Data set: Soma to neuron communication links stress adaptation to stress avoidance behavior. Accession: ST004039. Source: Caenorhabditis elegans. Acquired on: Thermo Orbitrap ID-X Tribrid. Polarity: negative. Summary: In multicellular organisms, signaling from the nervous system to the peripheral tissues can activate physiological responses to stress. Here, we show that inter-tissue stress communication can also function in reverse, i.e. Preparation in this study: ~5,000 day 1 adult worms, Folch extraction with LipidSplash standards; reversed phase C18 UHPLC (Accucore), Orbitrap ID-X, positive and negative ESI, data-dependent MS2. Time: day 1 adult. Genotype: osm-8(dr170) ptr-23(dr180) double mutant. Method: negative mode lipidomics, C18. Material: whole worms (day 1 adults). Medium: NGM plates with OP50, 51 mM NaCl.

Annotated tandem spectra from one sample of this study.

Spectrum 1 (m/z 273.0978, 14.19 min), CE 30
57.0346;21% [C3H5O-]  59.0139;100% [C2H3O2-]  87.0086;47% [C3H3O3-]  113.0615;25% [C6H9O2-]  195.1769;20%
213.0772;57% [C10H13O5-]  217.8769;19%  273.0981;57% [precursor]
Assignment: Composition C12H17O7-; not identified further. Estimated probability 0.99.

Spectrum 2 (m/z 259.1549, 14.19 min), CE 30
59.0137;60% [C2H3O2-]  73.0297;16% [C3H5O2-]  77.9865;16%  83.0504;14% [C5H7O-]  87.0086;100% [C3H3O3-]
138.0707;16%  259.1555;39% [precursor]
Assignment: Composition C13H23O5-; not identified further. Estimated probability 0.99.

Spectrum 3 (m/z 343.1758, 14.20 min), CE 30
59.0137;100% [C2H3O2-]  87.0092;24% [C3H3O3-]  176.2071;21%
Assignment: Composition C17H27O7-; not identified further. Estimated probability 0.96.

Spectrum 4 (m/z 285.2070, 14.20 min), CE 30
54.0416;32%  59.0139;96% [C2H3O2-]  83.0512;37%  87.0088;46% [C3H3O3-]  285.2079;100% [precursor]
Assignment: Composition C16H29O4-; not identified further. Estimated probability 0.97.

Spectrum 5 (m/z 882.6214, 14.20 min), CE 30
151.1877;19%  162.8968;17%  168.0437;17% [C4H11NO4P-]  168.7997;18%  267.2333;29% [C17H31O2-]
281.2498;40%  295.2649;32% [C19H35O2-]  297.2809;39% [C19H37O2-]  303.2333;77% [C20H31O2-]  304.2401;21%
305.2499;100%  437.8855;20%  455.0801;17%  808.5831;46%
Assignment: phosphatidylcholine; PC 39:4; C47H86NO8P; [M+CH3COO]-.

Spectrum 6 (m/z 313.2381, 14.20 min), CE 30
59.0138;100% [C2H3O2-]  87.0091;37% [C3H3O3-]  91.0219;43%  267.2347;30%  269.2133;24%
313.2382;81% [precursor]
Assignment: Composition C18H33O4-; not identified further. Estimated probability 0.99.

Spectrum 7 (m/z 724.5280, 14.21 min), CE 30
93.0876;1%  140.0124;2%  196.0381;2%  277.1772;2%  277.1860;1%
277.2173;100% [C18H29O2-]  278.2212;6%  446.3073;5%  464.3138;10% [C23H47NO6P-]  712.3785;1%
724.5304;6% [precursor]
Assignment: Lipid PE O-36:4 (C41H76NO7P, [M-H]-); chains and positions are not fixed. Estimated probability 0.90.

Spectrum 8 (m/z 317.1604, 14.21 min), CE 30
57.0347;28% [C3H5O-]  59.0138;100% [C2H3O2-]  87.0086;29% [C3H3O3-]  99.0454;35% [C5H7O2-]  143.1655;18%
234.9807;18%  317.1606;26% [precursor]
Assignment: Composition C15H25O7-; not identified further. Estimated probability 0.92.

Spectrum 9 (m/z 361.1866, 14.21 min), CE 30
59.0137;100% [C2H3O2-]  73.0296;15% [C3H5O2-]  97.0660;17% [C6H9O-]  99.0450;18% [C5H7O2-]  113.0612;17% [C6H9O2-]
182.9239;16%  301.1638;75%
Assignment: Composition C17H29O8-; not identified further. Estimated probability 0.94.

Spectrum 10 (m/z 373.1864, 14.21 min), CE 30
57.0347;16% [C3H5O-]  59.0137;100% [C2H3O2-]  77.1032;18%  87.0087;32% [C3H3O3-]  143.0725;20%
249.7227;16%
Assignment: Composition C18H29O8-; not identified further. Estimated probability 0.98.

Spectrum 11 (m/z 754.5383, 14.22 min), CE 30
174.9225;10%  196.0365;12%  244.9088;11%  277.2170;100% [C18H29O2-]  279.2322;74% [C18H31O2-]
291.2326;12% [C19H31O2-]  295.2650;31% [C19H35O2-]  297.2809;41%  305.2507;31%
Assignment: Fragments are those of a phosphatidylethanolamine. Mass fits PE 37:3, C42H78NO8P, as [M-H]-.

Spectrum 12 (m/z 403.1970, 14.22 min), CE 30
59.0137;100% [C2H3O2-]  87.0089;26% [C3H3O3-]  94.0997;19%  97.0657;30% [C6H9O-]  113.0608;26% [C6H9O2-]
Assignment: Composition C19H31O9-; not identified further. Estimated probability 0.94.

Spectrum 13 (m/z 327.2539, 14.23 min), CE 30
59.0139;40% [C2H3O2-]  73.0294;25% [C3H5O2-]  125.9227;26%  309.2430;34% [C19H33O3-]  327.2559;100% [precursor]
Assignment: Composition C19H35O4-; not identified further. Estimated probability 0.98.

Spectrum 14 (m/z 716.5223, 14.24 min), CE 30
78.9596;3%  81.9320;3%  140.0123;5% [C2H7NO4P-]  196.0388;4% [C5H11NO5P-]  241.2158;19%
253.2170;24% [C16H29O2-]  255.2326;8% [C16H31O2-]  267.2331;100% [C17H31O2-]  268.2371;5%  269.2489;29% [C17H33O2-]
281.2482;29% [C18H33O2-]  282.2514;4%  283.2659;7%  284.2697;3%  295.2643;21% [C19H35O2-]
442.8818;3%  466.2994;4%  716.5208;16% [precursor]
Assignment: PE 17:0_17:1, C39H76NO8P, [M-H]-; phosphatidylethanolamine by its class-specific fragments. Double-bond positions are not determined.

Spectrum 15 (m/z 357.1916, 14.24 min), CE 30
57.0347;36% [C3H5O-]  59.0139;100% [C2H3O2-]  65.9717;30%  83.0568;31%  87.0088;50% [C3H3O3-]
234.1256;28% [C14H18O3-•]
Assignment: Composition C18H29O7-; not identified further. Estimated probability 0.99.

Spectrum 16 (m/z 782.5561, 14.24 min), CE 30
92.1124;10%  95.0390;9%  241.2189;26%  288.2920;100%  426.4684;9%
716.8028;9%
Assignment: Unassigned.

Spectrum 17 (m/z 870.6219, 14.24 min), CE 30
96.9602;10%  168.0440;8% [C4H11NO4P-]  228.7368;8%  279.2340;32%  281.2489;15% [C18H33O2-]
293.2483;100% [C19H33O2-]  295.2651;34% [C19H35O2-]  307.2630;9%  309.2813;21%  431.4760;9%
545.3233;7% [C28H50O8P-]  796.5851;29% [C45H83NO8P-]
Assignment: phosphatidylcholine; PC 38:3; C46H86NO8P; [M+CH3COO]-. Sum composition; the individual chains are not resolved.

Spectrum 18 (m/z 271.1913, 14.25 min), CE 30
59.0139;58% [C2H3O2-]  87.0089;67% [C3H3O3-]  271.1909;100% [precursor]
Assignment: Composition C15H27O4-; not identified further. Estimated probability 0.99.

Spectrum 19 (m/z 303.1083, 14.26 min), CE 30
59.0137;100% [C2H3O2-]  87.0089;32% [C3H3O3-]  207.2249;17%
Assignment: Composition C13H19O8-; not identified further. Estimated probability 0.93.

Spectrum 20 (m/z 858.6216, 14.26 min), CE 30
168.0417;3%  224.0683;2%  281.2485;84% [C18H33O2-]  282.2523;3%  295.2641;100% [C19H35O2-]
296.2678;6%  488.3154;2%  506.3301;4%  520.3383;2%  784.5856;31% [C44H83NO8P-]
785.5904;4%
Assignment: PC 18:1_19:1, C45H86NO8P, [M+CH3COO]-; phosphatidylcholine by its class-specific fragments.

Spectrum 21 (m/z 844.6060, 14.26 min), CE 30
168.0431;6% [C4H11NO4P-]  267.2328;100% [C17H31O2-]  269.2489;10% [C17H33O2-]  279.2342;13%  281.2493;31% [C18H33O2-]
283.2654;11%  295.2640;99% [C19H35O2-]  334.1957;4%  402.2125;4%  770.5697;38% [C43H81NO8P-]
771.5776;6%
Assignment: Level 3: PC 17:1_19:1 | C44H84NO8P | [M+CH3COO]-. Chain lengths come from the fragments; sn-positions and double-bond positions are open.

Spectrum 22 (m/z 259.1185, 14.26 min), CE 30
59.0138;37% [C2H3O2-]  87.0086;82% [C3H3O3-]  111.0820;15% [C7H11O-]  113.0608;15% [C6H9O2-]  143.0725;13%
187.9220;11%  259.1192;100% [precursor]
Assignment: Composition C12H19O6-; not identified further. Estimated probability 1.00.
